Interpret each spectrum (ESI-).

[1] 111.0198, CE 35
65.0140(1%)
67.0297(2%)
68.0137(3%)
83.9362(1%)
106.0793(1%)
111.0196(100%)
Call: Composition C4H3N2O2-; not identified further. It comes off at 1.7 min.
Peak assignments: 111.0196 = C4H3N2O2- precursor; 68.0137 = C3H2NO- (HNCO lost); 67.0297 = C3H3N2- (CO2 lost); 65.0140 = C3HN2- (CH2O2 lost)

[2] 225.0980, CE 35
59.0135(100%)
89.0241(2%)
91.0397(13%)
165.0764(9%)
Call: Composition C8H17O7-; not identified further. It comes off at 2.9 min.
Peak assignments: 165.0764 = C6H13O5- (C2H4O2 lost); 91.0397 = C3H7O3-; 59.0135 = C2H3O2-

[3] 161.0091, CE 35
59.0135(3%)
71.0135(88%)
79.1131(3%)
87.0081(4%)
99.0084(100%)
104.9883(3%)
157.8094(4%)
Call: C5H5O6-; most likely C5H6O6 as [M-H]-. No structure assigned. It comes off at 1.8 min.
Peak assignments: 99.0084 = C4H3O3- (CH2O3 lost); 87.0081 = C3H3O3- (C2H2O3 lost); 71.0135 = C3H3O2- (C2H2O4 lost)
Possible structures for C5H6O6 [M-H]- (probability): 9% 2-Hydroxy-4-oxopentanedioic acid, O=C(O)C(=O)CC(O)C(=O)O; 7% 2-(dihydroxymethyl)but-2-enedioic acid, O=C(O)C=C(C(=O)O)C(O)O; 84% other

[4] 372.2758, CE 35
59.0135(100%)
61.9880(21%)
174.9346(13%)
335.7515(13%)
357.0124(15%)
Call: Composition C20H38NO5-; not identified further. It comes off at 1.2 min.
Peak assignments: 59.0135 = C2H3O2-

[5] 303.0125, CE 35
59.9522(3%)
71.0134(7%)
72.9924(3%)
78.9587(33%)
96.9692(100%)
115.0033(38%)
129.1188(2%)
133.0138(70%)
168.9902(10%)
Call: Composition C7H12O11P-; not identified further. It comes off at 6.3 min.
Peak assignments: 168.9902 = C3H6O6P-; 133.0138 = C4H5O5-; 115.0033 = C4H3O4-; 96.9692 = H2O4P-; 78.9587 = O3P-; 71.0134 = C3H3O2-

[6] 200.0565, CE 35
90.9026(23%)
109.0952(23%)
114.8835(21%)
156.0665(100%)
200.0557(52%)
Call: Composition C8H10NO5-; not identified further. It comes off at 3.6 min.
Peak assignments: 200.0557 = C8H10NO5- precursor; 156.0665 = C7H10NO3- (CO2 lost)
Possible structures for C8H11NO5 [M-H]- (probability): 5% 4-hydroxy-2-azabicyclo[3.1.1]heptane-2,3-dicarboxylic acid, O=C(O)C1C(O)C2CC(C2)N1C(=O)O; 4% 5-hydroxy-2-azabicyclo[2.2.1]heptane-2,3-dicarboxylic acid, O=C(O)C1C2CC(CC2O)N1C(=O)O; 4% 1-(1-carboxyethyl)-5-oxopyrrolidine-2-carboxylic acid, CC(C(=O)O)N1C(=O)CCC1C(=O)O; 87% other

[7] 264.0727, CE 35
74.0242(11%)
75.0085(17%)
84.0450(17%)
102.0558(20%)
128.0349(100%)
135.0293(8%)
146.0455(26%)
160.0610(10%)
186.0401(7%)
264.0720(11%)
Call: Composition C9H14NO8-; not identified further. Class: Carboxylic acids and derivatives. It comes off at 6.0 min.
Peak assignments: 264.0720 = C9H14NO8- precursor; 186.0401 = C7H8NO5- (C2H6O3 lost); 160.0610 = C6H10NO4-; 146.0455 = C5H8NO4-; 135.0293 = C4H7O5-; 128.0349 = C5H6NO3-; 102.0558 = C4H8NO2-; 84.0450 = C4H6NO-; 75.0085 = C2H3O3-; 74.0242 = C2H4NO2-

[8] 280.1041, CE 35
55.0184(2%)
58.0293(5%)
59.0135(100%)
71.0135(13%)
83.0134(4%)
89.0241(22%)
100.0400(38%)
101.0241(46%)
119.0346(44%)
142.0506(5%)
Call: Composition C10H18NO8-; not identified further. It comes off at 4.6 min.
Peak assignments: 142.0506 = C6H8NO3-; 119.0346 = C4H7O4-; 101.0241 = C4H5O3-; 100.0400 = C4H6NO2-; 89.0241 = C3H5O3-; 83.0134 = C4H3O2-; 71.0135 = C3H3O2-; 59.0135 = C2H3O2-; 58.0293 = C2H4NO-

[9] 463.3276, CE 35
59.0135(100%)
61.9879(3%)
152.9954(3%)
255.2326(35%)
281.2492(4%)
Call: Composition C24H47O8-; not identified further. This ion alone may not settle the call. It comes off at 1.2 min.
Peak assignments: 255.2326 = C16H31O2-; 59.0135 = C2H3O2-

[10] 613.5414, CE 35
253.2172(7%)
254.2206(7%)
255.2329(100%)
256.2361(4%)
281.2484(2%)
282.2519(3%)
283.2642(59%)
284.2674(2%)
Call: Composition C37H73O6-; not identified further. It comes off at 1.1 min.
Peak assignments: 283.2642 = C18H35O2-; 255.2329 = C16H31O2-; 253.2172 = C16H29O2-

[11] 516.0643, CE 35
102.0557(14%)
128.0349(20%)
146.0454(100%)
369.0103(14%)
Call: Precursor ion composition C14H21F3NO14S-; no structure assigned. It comes off at 6.0 min.
Peak assignments: 146.0454 = C5H8NO4-; 102.0557 = C4H8NO2-

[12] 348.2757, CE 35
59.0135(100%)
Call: Ion formula probably C18H38NO5-. It comes off at 1.3 min.
Peak assignments: 59.0135 = C2H3O2-

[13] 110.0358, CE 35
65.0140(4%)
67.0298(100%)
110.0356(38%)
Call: C4H4N3O-; most likely C4H5N3O as [M-H]-. No structure assigned. It comes off at 3.0 min.
Peak assignments: 110.0356 = C4H4N3O- precursor; 67.0298 = C3H3N2- (HNCO lost)
Possible structures for C4H5N3O [M-H]- (probability): 15% Cytosine, N=c1ccnc(O)[nH]1; 8% Isocytosine, Nc1nc(=O)cc[nH]1; 77% other

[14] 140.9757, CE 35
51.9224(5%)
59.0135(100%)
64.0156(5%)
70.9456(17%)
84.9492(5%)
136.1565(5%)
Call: Not annotated. It comes off at 1.8 min.

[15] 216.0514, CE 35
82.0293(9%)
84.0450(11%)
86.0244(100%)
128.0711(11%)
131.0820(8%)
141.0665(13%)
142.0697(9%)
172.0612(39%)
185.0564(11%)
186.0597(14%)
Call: C8H10NO6-; most likely C8H11NO6 as [M-H]-. No structure assigned. It comes off at 2.8 min.
Peak assignments: 172.0612 = C7H10NO4- (CO2 lost); 128.0711 = C6H10NO2- (C2O4 lost); 86.0244 = C3H4NO2-; 84.0450 = C4H6NO-; 82.0293 = C4H4NO-
Possible structures for C8H11NO6 [M-H]- (probability): 34% 2-(2-oxopropanoylamino)pentanedioic acid, CC(=O)C(=O)NC(CCC(=O)O)C(=O)O; 13% O=C(O)CCCNC(=O)C(=O)CC(=O)O (in silico); 53% other

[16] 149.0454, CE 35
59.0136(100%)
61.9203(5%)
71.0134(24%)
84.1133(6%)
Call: C5H9O5-; most likely C5H10O5 as [M-H]-. No structure assigned. It comes off at 2.9 min.
Peak assignments: 71.0134 = C3H3O2- (C2H6O3 lost); 59.0136 = C2H3O2- (C3H6O3 lost)

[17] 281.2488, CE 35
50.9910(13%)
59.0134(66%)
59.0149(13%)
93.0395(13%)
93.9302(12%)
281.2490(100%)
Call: Composition C18H33O2-; not identified further. It comes off at 8.0 min.
Peak assignments: 281.2490 = C18H33O2- precursor; 59.0134 = C2H3O2-

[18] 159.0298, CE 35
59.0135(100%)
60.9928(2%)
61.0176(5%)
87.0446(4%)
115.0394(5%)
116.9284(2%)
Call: Composition C6H7O5-; not identified further. It comes off at 2.8 min.
Peak assignments: 115.0394 = C5H7O3- (CO2 lost); 59.0135 = C2H3O2-

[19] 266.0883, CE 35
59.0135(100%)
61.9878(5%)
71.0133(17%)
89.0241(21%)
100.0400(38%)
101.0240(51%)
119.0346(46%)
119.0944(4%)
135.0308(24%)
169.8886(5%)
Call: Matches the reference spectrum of N-acetylglucosamine. Formula C8H15NO6, ion [M+HCOO]-, structure CC(O)=NC1C(O)OC(CO)C(O)C1O. Alternative with the same formula: N-Acetyl-D-Mannosamine (CC(=O)NC(C=O)C(O)C(O)C(O)CO). It comes off at 4.6 min.
Peak assignments: 119.0346 = C4H7O4-; 101.0240 = C4H5O3-; 100.0400 = C4H6NO2-; 89.0241 = C3H5O3-; 71.0133 = C3H3O2-; 59.0135 = C2H3O2-

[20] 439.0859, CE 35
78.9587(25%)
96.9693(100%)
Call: C12H24O15P-; most likely C12H25O15P as [M-H]-. No structure assigned. It comes off at 6.4 min.
Peak assignments: 96.9693 = H2O4P-; 78.9587 = O3P-
Possible structures for C12H25O15P [M-H]- (probability): 7% O=P(O)(O)OC(O)C(O)C(O)C(O)C(O)COC1OC(CO)C(O)C(O)C1O (in silico); 3% O=P(O)(O)OCC(O)C(O)C(O)C(O)C(O)OCC1OC(O)C(O)C(O)C1O (in silico); 90% other

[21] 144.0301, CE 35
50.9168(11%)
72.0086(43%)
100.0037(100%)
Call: Composition C5H6NO4-; not identified further. It comes off at 2.2 min.
Peak assignments: 100.0037 = C3H2NO3- (C2H4O lost); 72.0086 = C2H2NO2- (C3H4O2 lost)

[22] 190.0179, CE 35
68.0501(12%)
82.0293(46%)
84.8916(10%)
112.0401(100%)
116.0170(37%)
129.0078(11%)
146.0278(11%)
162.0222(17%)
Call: C6H8NO4S-; most likely C6H9NO4S as [M-H]-. No structure assigned. It comes off at 2.2 min.
Peak assignments: 162.0222 = C5H8NO3S- (CO lost); 146.0278 = C5H8NO2S- (CO2 lost); 116.0170 = C4H6NOS- (C2H2O3 lost); 112.0401 = C5H6NO2- (CH2O2S lost); 82.0293 = C4H4NO-; 68.0501 = C4H6N-
Possible structures for C6H9NO4S [M-H]- (probability): 9% O=C(O)C(CS)NC(=O)C1CO1 (in silico); 5% 2-methyl-1,3-thiazolidine-2,4-dicarboxylic acid, CC1(C(=O)O)NC(C(=O)O)CS1; 3% 2-(2-hydroxyacetyl)-1,3-thiazolidine-4-carboxylic acid, O=C(O)C1CSC(C(=O)CO)N1; 3% O=C(O)C1CSC(CO)C(=O)N1 (in silico); 80% other

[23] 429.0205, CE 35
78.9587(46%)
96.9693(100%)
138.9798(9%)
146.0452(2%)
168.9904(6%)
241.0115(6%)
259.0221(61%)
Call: Ion formula probably C9H19O15P2-. Class: Organooxygen compounds. It comes off at 6.2 min.
Peak assignments: 259.0221 = C6H12O9P-; 241.0115 = C6H10O8P-; 168.9904 = C3H6O6P-; 138.9798 = C2H4O5P-; 96.9693 = H2O4P-; 78.9587 = O3P-

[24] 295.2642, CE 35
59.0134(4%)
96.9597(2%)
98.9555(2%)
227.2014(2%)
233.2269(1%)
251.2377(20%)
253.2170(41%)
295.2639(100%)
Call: C19H35O2-; most likely C19H36O2 as [M-H]-. No structure assigned. It comes off at 1.1 min.
Peak assignments: 295.2639 = C19H35O2- precursor; 253.2170 = C16H29O2- (C3H6 lost); 251.2377 = C17H31O- (C2H4O lost); 227.2014 = C14H27O2- (C5H8 lost); 59.0134 = C2H3O2-

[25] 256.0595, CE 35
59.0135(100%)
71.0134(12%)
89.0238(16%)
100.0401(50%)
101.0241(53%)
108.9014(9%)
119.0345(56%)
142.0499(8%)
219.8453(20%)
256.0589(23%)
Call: C8H15ClNO6-; most likely C8H15NO6 as [M+Cl]-. No structure assigned. It comes off at 4.6 min.
Peak assignments: 256.0589 = C8H15ClNO6- precursor; 142.0499 = C6H8NO3-; 119.0345 = C4H7O4-; 101.0241 = C4H5O3-; 100.0401 = C4H6NO2-; 89.0238 = C3H5O3-; 71.0134 = C3H3O2-; 59.0135 = C2H3O2-
Possible structures for C8H15NO6 [M+Cl]- (probability): 30% N-acetylglucosamine, CC(=O)NC1C(O)OC(CO)C(O)C1O; 9% N-Acetyl-D-Mannosamine, CC(=O)NC(C=O)C(O)C(O)C(O)CO; 61% other

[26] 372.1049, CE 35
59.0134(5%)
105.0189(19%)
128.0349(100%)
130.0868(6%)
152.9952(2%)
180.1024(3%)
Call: Best formula C14H19N3O9 as [M-H]-; not identified further. It comes off at 2.8 min.
Peak assignments: 130.0868 = C6H12NO2-; 128.0349 = C5H6NO3-; 105.0189 = C3H5O4-; 59.0134 = C2H3O2-

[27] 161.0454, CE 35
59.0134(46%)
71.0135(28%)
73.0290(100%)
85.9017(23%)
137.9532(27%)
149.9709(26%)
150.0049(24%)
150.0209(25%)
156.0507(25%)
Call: Composition C6H9O5-; not identified further. It comes off at 6.3 min.
Peak assignments: 73.0290 = C3H5O2- (C3H4O3 lost); 71.0135 = C3H3O2- (C3H6O3 lost); 59.0134 = C2H3O2-

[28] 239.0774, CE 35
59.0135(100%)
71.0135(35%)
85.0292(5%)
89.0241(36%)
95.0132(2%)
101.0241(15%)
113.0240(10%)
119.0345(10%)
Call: Composition C8H15O8-; not identified further. It comes off at 5.5 min.
Peak assignments: 119.0345 = C4H7O4-; 113.0240 = C5H5O3-; 101.0241 = C4H5O3-; 89.0241 = C3H5O3-; 85.0292 = C4H5O2-; 71.0135 = C3H3O2-; 59.0135 = C2H3O2-

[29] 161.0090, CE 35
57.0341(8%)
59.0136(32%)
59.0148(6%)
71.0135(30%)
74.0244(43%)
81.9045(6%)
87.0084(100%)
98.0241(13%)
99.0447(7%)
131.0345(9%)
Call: Composition C5H5O6-; not identified further. It comes off at 2.7 min.
Peak assignments: 87.0084 = C3H3O3- (C2H2O3 lost); 71.0135 = C3H3O2- (C2H2O4 lost); 59.0136 = C2H3O2-

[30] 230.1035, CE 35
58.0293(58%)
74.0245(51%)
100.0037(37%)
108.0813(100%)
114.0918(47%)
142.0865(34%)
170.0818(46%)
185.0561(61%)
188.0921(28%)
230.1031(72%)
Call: Composition C10H16NO5-; not identified further. It comes off at 2.5 min.
Peak assignments: 230.1031 = C10H16NO5- precursor; 188.0921 = C8H14NO4- (C2H2O lost); 170.0818 = C8H12NO3- (C2H4O2 lost); 142.0865 = C7H12NO2- (C3H4O3 lost); 114.0918 = C6H12NO-; 108.0813 = C7H10N-; 100.0037 = C3H2NO3-; 74.0245 = C2H4NO2-; 58.0293 = C2H4NO-

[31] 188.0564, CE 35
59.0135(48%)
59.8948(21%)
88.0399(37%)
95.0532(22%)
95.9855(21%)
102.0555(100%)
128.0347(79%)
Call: Composition C7H10NO5-; not identified further. It comes off at 5.5 min.
Peak assignments: 128.0347 = C5H6NO3- (C2H4O2 lost); 102.0555 = C4H8NO2- (C3H2O3 lost); 95.9855 = C4O3-•; 88.0399 = C3H6NO2-; 59.0135 = C2H3O2-

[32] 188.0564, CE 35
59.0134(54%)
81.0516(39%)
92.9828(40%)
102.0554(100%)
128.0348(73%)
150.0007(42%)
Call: Composition C7H10NO5-; not identified further. It comes off at 6.0 min.
Peak assignments: 128.0348 = C5H6NO3- (C2H4O2 lost); 102.0554 = C4H8NO2- (C3H2O3 lost); 92.9828 = CHO5- (C6H9N lost); 59.0134 = C2H3O2-

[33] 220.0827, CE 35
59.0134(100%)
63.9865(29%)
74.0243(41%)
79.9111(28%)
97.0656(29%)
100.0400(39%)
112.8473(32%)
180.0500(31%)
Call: Composition C8H14NO6-; not identified further. It comes off at 4.2 min.
Peak assignments: 180.0500 = C5H10NO6- (C3H4 lost); 100.0400 = C4H6NO2-; 97.0656 = C6H9O-; 74.0243 = C2H4NO2-; 59.0134 = C2H3O2-
Possible structures for C8H15NO6 [M-H]- (probability): 29% N-acetylglucosamine, CC(=O)NC1C(O)OC(CO)C(O)C1O; 7% N-Acetyl-D-Mannosamine, CC(=O)NC(C=O)C(O)C(O)C(O)CO; 64% other

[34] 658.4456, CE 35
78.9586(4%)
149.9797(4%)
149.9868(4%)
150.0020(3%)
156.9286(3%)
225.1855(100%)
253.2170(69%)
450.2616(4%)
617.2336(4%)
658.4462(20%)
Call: C35H65NO8P-; most likely C35H66NO8P as [M-H]-. No structure assigned. It comes off at 1.4 min.
Peak assignments: 658.4462 = C35H65NO8P- precursor; 253.2170 = C16H29O2-; 225.1855 = C14H25O2-

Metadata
Organism: Vibrio cholerae
Mass spectrometer: Thermo Fusion Orbitrap
Method: hilic neg
Material: bacterial cells
Strain: N16961 background
Sample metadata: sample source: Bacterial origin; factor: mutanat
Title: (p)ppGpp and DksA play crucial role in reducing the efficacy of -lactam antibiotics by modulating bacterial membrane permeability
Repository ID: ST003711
